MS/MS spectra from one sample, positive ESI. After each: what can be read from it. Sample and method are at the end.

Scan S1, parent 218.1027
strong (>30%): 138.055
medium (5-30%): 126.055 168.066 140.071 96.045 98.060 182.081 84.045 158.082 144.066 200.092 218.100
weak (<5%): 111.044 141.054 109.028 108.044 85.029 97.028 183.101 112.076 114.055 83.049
Composition C9H16NO5+; not identified further. (p = 1.00). Eluted at 0.9 min.
Assigned peaks: 84.045 C4H6NO+ (C5H10O4 lost); 96.045 C5H6NO+ (C4H10O4 lost); 98.060 C5H8NO+ (C4H8O4 lost); 111.044 C6H7O2+ (C3H9NO3 lost); 126.055 C6H8NO2+ (C3H8O3 lost); 138.055 C7H8NO2+ (C2H8O3 lost); 140.071 C7H10NO2+ (C2H6O3 lost); 144.066 C6H10NO3+ (C3H6O2 lost); 158.082 C7H12NO3+ (C2H4O2 lost); 168.066 C8H10NO3+ (CH6O2 lost); 182.081 C9H12NO3+ (2 H2O lost); 200.092 C9H14NO4+ (H2O lost); 218.100 C9H16NO5+ precursor

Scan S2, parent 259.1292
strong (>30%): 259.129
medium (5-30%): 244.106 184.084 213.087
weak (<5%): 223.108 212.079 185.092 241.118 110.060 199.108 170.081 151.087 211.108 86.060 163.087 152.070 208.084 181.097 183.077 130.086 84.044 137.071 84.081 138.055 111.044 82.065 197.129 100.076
Ion C11H19N2O5+, likely [M+H]+ of C11H18N2O5; structure open. (p = 0.99). Eluted at 1.0 min.
Structure candidates for C11H18N2O5 [M+H]+, most likely first: aplysiapalythine C, CN=C1CC(O)(CO)CC(NCC(=O)O)=C1OC 0.29; COC1=C(NC=C(O)CO)CC(O)(CO)CC1=N (in silico) 0.06; none of these 0.65
Assigned peaks: 110.060 C6H8NO+ (C5H11NO4 lost); 151.087 C8H11N2O+ (C3H8O4 lost); 170.081 C8H12NO3+ (C3H7NO2 lost); 184.084 C8H12N2O3+•; 185.092 C8H13N2O3+ (C3H6O2 lost); 199.108 C9H15N2O3+ (C2H4O2 lost); 211.108 C10H15N2O3+ (CH4O2 lost); 212.079 C9H12N2O4+•; 213.087 C9H13N2O4+ (C2H6O lost); 223.108 C11H15N2O3+ (2 H2O lost); 241.118 C11H17N2O4+ (H2O lost); 244.106 C10H16N2O5+•; 259.129 C11H19N2O5+ precursor

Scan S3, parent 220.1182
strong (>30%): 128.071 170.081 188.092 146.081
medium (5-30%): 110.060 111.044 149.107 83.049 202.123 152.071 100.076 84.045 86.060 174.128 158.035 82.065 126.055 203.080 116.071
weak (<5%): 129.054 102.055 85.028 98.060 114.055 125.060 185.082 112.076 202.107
Ion C9H18NO5+, likely [M+H]+ of C9H17NO5; structure open. Class: Organooxygen compounds. (p = 0.98). Eluted at 1.3 min.
Assigned peaks: 82.065 C5H8N+ (C4H10O5 lost); 83.049 C5H7O+ (C4H11NO4 lost); 84.045 C4H6NO+ (C5H12O4 lost); 86.060 C4H8NO+ (C5H10O4 lost); 100.076 C5H10NO+ (C4H8O4 lost); 102.055 C4H8NO2+ (C5H10O3 lost); 110.060 C6H8NO+ (C3H10O4 lost); 111.044 C6H7O2+ (C3H11NO3 lost); 116.071 C5H10NO2+ (C4H8O3 lost); 126.055 C6H8NO2+ (C3H10O3 lost); 128.071 C6H10NO2+ (C3H8O3 lost); 129.054 C6H9O3+ (C3H9NO2 lost); 146.081 C6H12NO3+ (C3H6O2 lost); 152.071 C8H10NO2+ (CH8O3 lost); 170.081 C8H12NO3+ (CH6O2 lost); 188.092 C8H14NO4+ (CH4O lost)

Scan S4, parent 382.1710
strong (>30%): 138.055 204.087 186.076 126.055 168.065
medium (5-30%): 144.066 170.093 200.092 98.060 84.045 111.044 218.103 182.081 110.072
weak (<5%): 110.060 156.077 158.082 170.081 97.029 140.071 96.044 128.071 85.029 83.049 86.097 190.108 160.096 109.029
Ion C15H28NO10+, likely [M+H]+ of C15H27NO10; structure open. Class: Organooxygen compounds. (p = 0.97). Eluted at 1.3 min.
Assigned peaks: 84.045 C4H6NO+; 97.029 C5H5O2+; 98.060 C5H8NO+; 110.060 C6H8NO+; 111.044 C6H7O2+; 126.055 C6H8NO2+; 138.055 C7H8NO2+; 140.071 C7H10NO2+; 144.066 C6H10NO3+; 158.082 C7H12NO3+; 168.065 C8H10NO3+; 170.081 C8H12NO3+; 182.081 C9H12NO3+; 186.076 C8H12NO4+ (C7H16O6 lost); 200.092 C9H14NO4+ (C6H14O6 lost); 204.087 C8H14NO5+ (C7H14O5 lost); 218.103 C9H16NO5+ (C6H12O5 lost)

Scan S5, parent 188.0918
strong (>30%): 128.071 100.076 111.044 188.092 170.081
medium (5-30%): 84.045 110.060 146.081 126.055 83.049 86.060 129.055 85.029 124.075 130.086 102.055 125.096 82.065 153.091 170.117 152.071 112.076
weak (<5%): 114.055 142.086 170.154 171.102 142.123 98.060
Composition C8H14NO4+; not identified further. Class: Organooxygen compounds. Possibly formed in the source. (p = 1.00). Eluted at 1.3 min.
Assigned peaks: 82.065 C5H8N+ (C3H6O4 lost); 83.049 C5H7O+ (C3H7NO3 lost); 84.045 C4H6NO+ (C4H8O3 lost); 85.029 C4H5O2+ (C4H9NO2 lost); 86.060 C4H8NO+ (C4H6O3 lost); 100.076 C5H10NO+ (C3H4O3 lost); 102.055 C4H8NO2+ (C4H6O2 lost); 110.060 C6H8NO+ (C2H6O3 lost); 111.044 C6H7O2+ (C2H7NO2 lost); 112.076 C6H10NO+ (C2H4O3 lost); 114.055 C5H8NO2+ (C3H6O2 lost); 124.075 C7H10NO+ (CH2O2 + H2O lost); 126.055 C6H8NO2+ (C2H6O2 lost); 128.071 C6H10NO2+ (C2H4O2 lost); 129.055 C6H9O3+ (C2H5NO lost); 130.086 C6H12NO2+ (C2H2O2 lost); 142.086 C7H12NO2+ (CH2O2 lost); 146.081 C6H12NO3+ (C2H2O lost); 152.071 C8H10NO2+ (2 H2O lost); 170.081 C8H12NO3+ (H2O lost); 188.092 C8H14NO4+ precursor

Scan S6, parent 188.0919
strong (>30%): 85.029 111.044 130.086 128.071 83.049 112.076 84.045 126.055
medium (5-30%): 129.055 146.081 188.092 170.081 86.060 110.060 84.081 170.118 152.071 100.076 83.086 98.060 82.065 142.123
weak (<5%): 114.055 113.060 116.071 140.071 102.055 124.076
Composition C8H14NO4+; not identified further. Possibly formed in the source. (p = 1.00). Eluted at 1.1 min.
Assigned peaks: 82.065 C5H8N+ (C3H6O4 lost); 83.049 C5H7O+ (C3H7NO3 lost); 83.086 C6H11+ (C2H3NO4 lost); 84.045 C4H6NO+ (C4H8O3 lost); 84.081 C5H10N+ (C3H4O4 lost); 85.029 C4H5O2+ (C4H9NO2 lost); 86.060 C4H8NO+ (C4H6O3 lost); 98.060 C5H8NO+ (C3H6O3 lost); 100.076 C5H10NO+ (C3H4O3 lost); 110.060 C6H8NO+ (C2H6O3 lost); 111.044 C6H7O2+ (C2H7NO2 lost); 112.076 C6H10NO+ (C2H4O3 lost); 114.055 C5H8NO2+ (C3H6O2 lost); 126.055 C6H8NO2+ (C2H6O2 lost); 128.071 C6H10NO2+ (C2H4O2 lost); 129.055 C6H9O3+ (C2H5NO lost); 130.086 C6H12NO2+ (C2H2O2 lost); 146.081 C6H12NO3+ (C2H2O lost); 152.071 C8H10NO2+ (2 H2O lost); 170.081 C8H12NO3+ (H2O lost); 188.092 C8H14NO4+ precursor

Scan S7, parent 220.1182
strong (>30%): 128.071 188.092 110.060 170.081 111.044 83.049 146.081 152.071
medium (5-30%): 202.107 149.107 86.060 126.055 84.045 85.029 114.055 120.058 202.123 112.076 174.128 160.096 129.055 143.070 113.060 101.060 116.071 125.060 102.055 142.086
Ion C9H18NO5+, likely [M+H]+ of C9H17NO5; structure open. (p = 0.98). Eluted at 1.2 min.
Assigned peaks: 83.049 C5H7O+ (C4H11NO4 lost); 84.045 C4H6NO+ (C5H12O4 lost); 85.029 C4H5O2+ (C5H13NO3 lost); 86.060 C4H8NO+ (C5H10O4 lost); 101.060 C5H9O2+ (C4H9NO3 lost); 102.055 C4H8NO2+ (C5H10O3 lost); 110.060 C6H8NO+ (C3H10O4 lost); 111.044 C6H7O2+ (C3H11NO3 lost); 112.076 C6H10NO+ (C3H8O4 lost); 113.060 C6H9O2+ (C3H9NO3 lost); 114.055 C5H8NO2+ (C4H10O3 lost); 116.071 C5H10NO2+ (C4H8O3 lost); 120.058 C8H8O+•; 125.060 C7H9O2+ (C2H9NO3 lost); 126.055 C6H8NO2+ (C3H10O3 lost); 128.071 C6H10NO2+ (C3H8O3 lost); 129.055 C6H9O3+ (C3H9NO2 lost); 142.086 C7H12NO2+ (C2H6O3 lost); 143.070 C7H11O3+ (C2H7NO2 lost); 146.081 C6H12NO3+ (C3H6O2 lost); 152.071 C8H10NO2+ (CH8O3 lost); 160.096 C7H14NO3+ (C2H4O2 lost); 170.081 C8H12NO3+ (CH6O2 lost); 188.092 C8H14NO4+ (CH4O lost)

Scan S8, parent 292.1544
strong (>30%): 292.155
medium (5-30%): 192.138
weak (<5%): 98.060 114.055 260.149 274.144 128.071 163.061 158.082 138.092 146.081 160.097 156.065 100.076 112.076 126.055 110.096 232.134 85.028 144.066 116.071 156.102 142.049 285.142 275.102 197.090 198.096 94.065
Composition C16H22NO4+; not identified further. (p = 0.93). Eluted at 1.2 min.
Assigned peaks: 85.028 C4H5O2+; 94.065 C6H8N+ (C10H14O4 lost); 98.060 C5H8NO+ (C11H14O3 lost); 100.076 C5H10NO+ (C11H12O3 lost); 110.096 C7H12N+ (C9H10O4 lost); 112.076 C6H10NO+ (C10H12O3 lost); 114.055 C5H8NO2+ (C11H14O2 lost); 116.071 C5H10NO2+ (C11H12O2 lost); 126.055 C6H8NO2+ (C10H14O2 lost); 128.071 C6H10NO2+ (C10H12O2 lost); 138.092 C8H12NO+ (C8H10O3 lost); 142.049 C6H8NO3+ (C10H14O lost); 144.066 C6H10NO3+ (C10H12O lost); 146.081 C6H12NO3+ (C10H10O lost); 156.065 C7H10NO3+ (C9H12O lost); 156.102 C8H14NO2+ (C8H8O2 lost); 158.082 C7H12NO3+ (C9H10O lost); 160.097 C7H14NO3+ (C9H8O lost); 192.138 C12H18NO+ (C4H4O3 lost); 232.134 C14H18NO2+ (C2H4O2 lost); 274.144 C16H20NO3+ (H2O lost); 292.155 C16H22NO4+ precursor

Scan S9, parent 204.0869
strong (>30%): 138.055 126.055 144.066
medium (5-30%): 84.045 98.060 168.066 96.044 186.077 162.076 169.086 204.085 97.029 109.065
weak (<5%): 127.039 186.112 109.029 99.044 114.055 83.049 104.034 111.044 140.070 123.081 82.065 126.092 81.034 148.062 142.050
Composition C8H14NO5+; not identified further. Possibly formed in the source. (p = 1.00). Eluted at 1.0 min.
Assigned peaks: 84.045 C4H6NO+ (C4H8O4 lost); 96.044 C5H6NO+ (C3H8O4 lost); 97.029 C5H5O2+ (C3H9NO3 lost); 98.060 C5H8NO+ (C3H6O4 lost); 99.044 C5H7O2+ (C3H7NO3 lost); 109.029 C6H5O2+ (C2H9NO3 lost); 109.065 C7H9O+ (CH5NO4 lost); 126.055 C6H8NO2+ (C2H6O3 lost); 127.039 C6H7O3+ (C2H7NO2 lost); 138.055 C7H8NO2+ (CH6O3 lost); 144.066 C6H10NO3+ (C2H4O2 lost); 162.076 C6H12NO4+ (C2H2O lost); 168.066 C8H10NO3+ (2 H2O lost); 186.077 C8H12NO4+ (H2O lost); 204.085 C8H14NO5+ precursor

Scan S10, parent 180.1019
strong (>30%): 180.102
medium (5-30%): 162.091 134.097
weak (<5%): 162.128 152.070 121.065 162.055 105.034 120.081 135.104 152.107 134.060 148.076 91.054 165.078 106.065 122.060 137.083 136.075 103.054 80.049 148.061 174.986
Ion C10H14NO2+, likely [M+H]+ of C10H13NO2; structure open. (p = 0.92). Eluted at 1.3 min.
Structure candidates for C10H13NO2 [M+H]+, most likely first: fusaric acid, CCCCc1ccc(C(=O)O)nc1 0.10; 3-(5-ethyl-2-pyridinyl)propanoic acid, CCc1ccc(CCC(=O)O)nc1 0.04; none of these 0.86
Assigned peaks: 105.034 C7H5O+ (C3H9NO lost); 120.081 C8H10N+ (C2H4O2 lost); 121.065 C8H9O+ (C2H5NO lost); 134.097 C9H12N+ (CH2O2 lost); 152.070 C8H10NO2+ (C2H4 lost); 162.091 C10H12NO+ (H2O lost); 180.102 C10H14NO2+ precursor

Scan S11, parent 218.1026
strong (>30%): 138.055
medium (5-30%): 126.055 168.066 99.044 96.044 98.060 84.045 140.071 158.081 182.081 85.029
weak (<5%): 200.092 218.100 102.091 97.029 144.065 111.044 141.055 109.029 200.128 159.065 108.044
Composition C9H16NO5+; not identified further. (p = 1.00). Eluted at 1.0 min.
Assigned peaks: 84.045 C4H6NO+ (C5H10O4 lost); 85.029 C4H5O2+ (C5H11NO3 lost); 96.044 C5H6NO+ (C4H10O4 lost); 98.060 C5H8NO+ (C4H8O4 lost); 99.044 C5H7O2+ (C4H9NO3 lost); 126.055 C6H8NO2+ (C3H8O3 lost); 138.055 C7H8NO2+ (C2H8O3 lost); 140.071 C7H10NO2+ (C2H6O3 lost); 158.081 C7H12NO3+ (C2H4O2 lost); 168.066 C8H10NO3+ (CH6O2 lost); 182.081 C9H12NO3+ (2 H2O lost); 200.092 C9H14NO4+ (H2O lost); 218.100 C9H16NO5+ precursor

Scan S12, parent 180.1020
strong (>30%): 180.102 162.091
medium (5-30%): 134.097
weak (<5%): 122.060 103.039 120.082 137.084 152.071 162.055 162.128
Ion C10H14NO2+, likely [M+H]+ of C10H13NO2; structure open. (p = 0.92). Eluted at 1.2 min.
Structure candidates for C10H13NO2 [M+H]+, most likely first: fusaric acid, CCCCc1ccc(C(=O)O)nc1 0.10; 3-(5-ethyl-2-pyridinyl)propanoic acid, CCc1ccc(CCC(=O)O)nc1 0.04; none of these 0.86
Assigned peaks: 122.060 C7H8NO+ (C3H6O lost); 134.097 C9H12N+ (CH2O2 lost); 162.091 C10H12NO+ (H2O lost); 180.102 C10H14NO2+ precursor

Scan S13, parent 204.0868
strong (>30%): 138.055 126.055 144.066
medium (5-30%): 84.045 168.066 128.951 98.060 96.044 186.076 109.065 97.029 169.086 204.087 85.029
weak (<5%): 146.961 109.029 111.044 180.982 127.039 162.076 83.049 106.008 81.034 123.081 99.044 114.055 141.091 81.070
Composition C8H14NO5+; not identified further. Class: Organooxygen compounds. (p = 1.00). Eluted at 0.9 min.
Assigned peaks: 84.045 C4H6NO+ (C4H8O4 lost); 85.029 C4H5O2+ (C4H9NO3 lost); 96.044 C5H6NO+ (C3H8O4 lost); 97.029 C5H5O2+ (C3H9NO3 lost); 98.060 C5H8NO+ (C3H6O4 lost); 109.029 C6H5O2+ (C2H9NO3 lost); 109.065 C7H9O+ (CH5NO4 lost); 126.055 C6H8NO2+ (C2H6O3 lost); 138.055 C7H8NO2+ (CH6O3 lost); 144.066 C6H10NO3+ (C2H4O2 lost); 168.066 C8H10NO3+ (2 H2O lost); 186.076 C8H12NO4+ (H2O lost); 204.087 C8H14NO5+ precursor

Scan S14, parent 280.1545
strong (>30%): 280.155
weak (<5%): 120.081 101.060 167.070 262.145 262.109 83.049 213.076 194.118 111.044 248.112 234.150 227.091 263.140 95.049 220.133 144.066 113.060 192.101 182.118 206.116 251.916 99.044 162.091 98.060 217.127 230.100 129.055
Composition C15H22NO4+; not identified further. (p = 0.98). Eluted at 1.3 min.
Assigned peaks: 83.049 C5H7O+ (C10H15NO3 lost); 95.049 C6H7O+ (C9H15NO3 lost); 98.060 C5H8NO+ (C10H14O3 lost); 99.044 C5H7O2+ (C10H15NO2 lost); 101.060 C5H9O2+ (C10H13NO2 lost); 111.044 C6H7O2+ (C9H15NO2 lost); 113.060 C6H9O2+ (C9H13NO2 lost); 120.081 C8H10N+ (C7H12O4 lost); 129.055 C6H9O3+ (C9H13NO lost); 144.066 C6H10NO3+ (C9H12O lost); 162.091 C10H12NO+ (C5H10O3 lost); 167.070 C9H11O3+ (C6H11NO lost); 182.118 C10H16NO2+ (C5H6O2 lost); 192.101 C11H14NO2+ (C4H8O2 lost); 194.118 C11H16NO2+ (C4H6O2 lost); 220.133 C13H18NO2+ (C2H4O2 lost); 234.150 C14H20NO2+ (CH2O2 lost); 280.155 C15H22NO4+ precursor

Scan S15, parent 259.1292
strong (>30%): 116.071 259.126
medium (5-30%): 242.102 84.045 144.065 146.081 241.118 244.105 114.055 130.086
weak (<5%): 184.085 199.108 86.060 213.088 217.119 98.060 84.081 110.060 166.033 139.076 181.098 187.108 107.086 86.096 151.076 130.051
Ion C11H19N2O5+, likely [M+H]+ of C11H18N2O5; structure open. Class: Carboxylic acids and derivatives. (p = 0.95). Eluted at 1.1 min.
Assigned peaks: 84.045 C4H6NO+ (C7H13NO4 lost); 114.055 C5H8NO2+ (C6H11NO3 lost); 116.071 C5H10NO2+ (C6H9NO3 lost); 130.086 C6H12NO2+ (C5H7NO3 lost); 144.065 C6H10NO3+ (C5H9NO2 lost); 146.081 C6H12NO3+ (C5H7NO2 lost); 199.108 C9H15N2O3+ (C2H4O2 lost); 241.118 C11H17N2O4+ (H2O lost); 242.102 C11H16NO5+ (NH3 lost); 259.126 C11H19N2O5+ precursor

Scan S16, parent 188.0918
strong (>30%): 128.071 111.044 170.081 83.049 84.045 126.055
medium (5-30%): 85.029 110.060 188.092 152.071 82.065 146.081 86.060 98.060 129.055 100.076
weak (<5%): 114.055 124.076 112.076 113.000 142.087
Composition C8H14NO4+; not identified further. Class: Organooxygen compounds. (p = 1.00). Eluted at 0.9 min.
Assigned peaks: 82.065 C5H8N+ (C3H6O4 lost); 83.049 C5H7O+ (C3H7NO3 lost); 84.045 C4H6NO+ (C4H8O3 lost); 85.029 C4H5O2+ (C4H9NO2 lost); 86.060 C4H8NO+ (C4H6O3 lost); 98.060 C5H8NO+ (C3H6O3 lost); 100.076 C5H10NO+ (C3H4O3 lost); 110.060 C6H8NO+ (C2H6O3 lost); 111.044 C6H7O2+ (C2H7NO2 lost); 126.055 C6H8NO2+ (C2H6O2 lost); 128.071 C6H10NO2+ (C2H4O2 lost); 129.055 C6H9O3+ (C2H5NO lost); 146.081 C6H12NO3+ (C2H2O lost); 152.071 C8H10NO2+ (2 H2O lost); 170.081 C8H12NO3+ (H2O lost); 188.092 C8H14NO4+ precursor

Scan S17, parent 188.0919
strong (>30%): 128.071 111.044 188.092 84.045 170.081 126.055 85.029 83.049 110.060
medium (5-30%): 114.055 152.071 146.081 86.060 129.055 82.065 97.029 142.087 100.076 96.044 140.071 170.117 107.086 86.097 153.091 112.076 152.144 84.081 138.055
Composition C8H14NO4+; not identified further. Class: Organooxygen compounds. (p = 1.00). Eluted at 1.0 min.
Assigned peaks: 82.065 C5H8N+ (C3H6O4 lost); 83.049 C5H7O+ (C3H7NO3 lost); 84.045 C4H6NO+ (C4H8O3 lost); 84.081 C5H10N+ (C3H4O4 lost); 85.029 C4H5O2+ (C4H9NO2 lost); 86.060 C4H8NO+ (C4H6O3 lost); 86.097 C5H12N+ (C3H2O4 lost); 96.044 C5H6NO+ (C3H8O3 lost); 97.029 C5H5O2+ (C3H9NO2 lost); 100.076 C5H10NO+ (C3H4O3 lost); 110.060 C6H8NO+ (C2H6O3 lost); 111.044 C6H7O2+ (C2H7NO2 lost); 112.076 C6H10NO+ (C2H4O3 lost); 114.055 C5H8NO2+ (C3H6O2 lost); 126.055 C6H8NO2+ (C2H6O2 lost); 128.071 C6H10NO2+ (C2H4O2 lost); 129.055 C6H9O3+ (C2H5NO lost); 138.055 C7H8NO2+ (CH6O2 lost); 140.071 C7H10NO2+ (CH4O2 lost); 142.087 C7H12NO2+ (CH2O2 lost); 146.081 C6H12NO3+ (C2H2O lost); 152.071 C8H10NO2+ (2 H2O lost); 170.081 C8H12NO3+ (H2O lost); 188.092 C8H14NO4+ precursor

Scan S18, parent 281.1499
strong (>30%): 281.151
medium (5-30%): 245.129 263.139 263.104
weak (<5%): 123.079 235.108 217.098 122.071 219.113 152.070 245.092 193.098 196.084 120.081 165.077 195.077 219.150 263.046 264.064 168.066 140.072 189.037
Composition C14H21N2O4+; not identified further. (p = 1.00). Eluted at 1.4 min.
Assigned peaks: 152.070 C8H10NO2+ (C6H11NO2 lost); 217.098 C12H13N2O2+ (C2H8O2 lost); 219.113 C12H15N2O2+ (C2H6O2 lost); 235.108 C12H15N2O3+ (C2H6O lost); 245.129 C14H17N2O2+ (2 H2O lost); 263.139 C14H19N2O3+ (H2O lost); 281.151 C14H21N2O4+ precursor

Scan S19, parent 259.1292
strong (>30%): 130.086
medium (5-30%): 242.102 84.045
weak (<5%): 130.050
Ion C11H19N2O5+, likely [M+H]+ of C11H18N2O5; structure open. Class: Carboxylic acids and derivatives. (p = 0.97). Eluted at 1.4 min.
Structure candidates for C11H18N2O5 [M+H]+, most likely first: COC(=O)C1CCCN1C(=O)CCC(N)C(=O)O (in silico) 0.14; none of these 0.86
Assigned peaks: 84.045 C4H6NO+ (C7H13NO4 lost); 130.050 C5H8NO3+ (C6H11NO2 lost); 130.086 C6H12NO2+ (C5H7NO3 lost); 242.102 C11H16NO5+ (NH3 lost)

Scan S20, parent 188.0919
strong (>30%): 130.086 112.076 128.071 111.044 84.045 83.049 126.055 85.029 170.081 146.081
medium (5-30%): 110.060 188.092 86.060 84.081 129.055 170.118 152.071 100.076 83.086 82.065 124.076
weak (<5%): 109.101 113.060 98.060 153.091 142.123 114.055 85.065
Composition C8H14NO4+; not identified further. Possibly formed in the source. (p = 1.00). Eluted at 1.2 min.
Assigned peaks: 82.065 C5H8N+ (C3H6O4 lost); 83.049 C5H7O+ (C3H7NO3 lost); 83.086 C6H11+ (C2H3NO4 lost); 84.045 C4H6NO+ (C4H8O3 lost); 84.081 C5H10N+ (C3H4O4 lost); 85.029 C4H5O2+ (C4H9NO2 lost); 86.060 C4H8NO+ (C4H6O3 lost); 100.076 C5H10NO+ (C3H4O3 lost); 110.060 C6H8NO+ (C2H6O3 lost); 111.044 C6H7O2+ (C2H7NO2 lost); 112.076 C6H10NO+ (C2H4O3 lost); 124.076 C7H10NO+ (CH2O2 + H2O lost); 126.055 C6H8NO2+ (C2H6O2 lost); 128.071 C6H10NO2+ (C2H4O2 lost); 129.055 C6H9O3+ (C2H5NO lost); 130.086 C6H12NO2+ (C2H2O2 lost); 146.081 C6H12NO3+ (C2H2O lost); 152.071 C8H10NO2+ (2 H2O lost); 170.081 C8H12NO3+ (H2O lost); 188.092 C8H14NO4+ precursor

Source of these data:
Source given for the study: environmental samples
Material: algae extract 45% in marine DOM
Method: laboratory 1
Extract: PPL solid-phase extraction
Title: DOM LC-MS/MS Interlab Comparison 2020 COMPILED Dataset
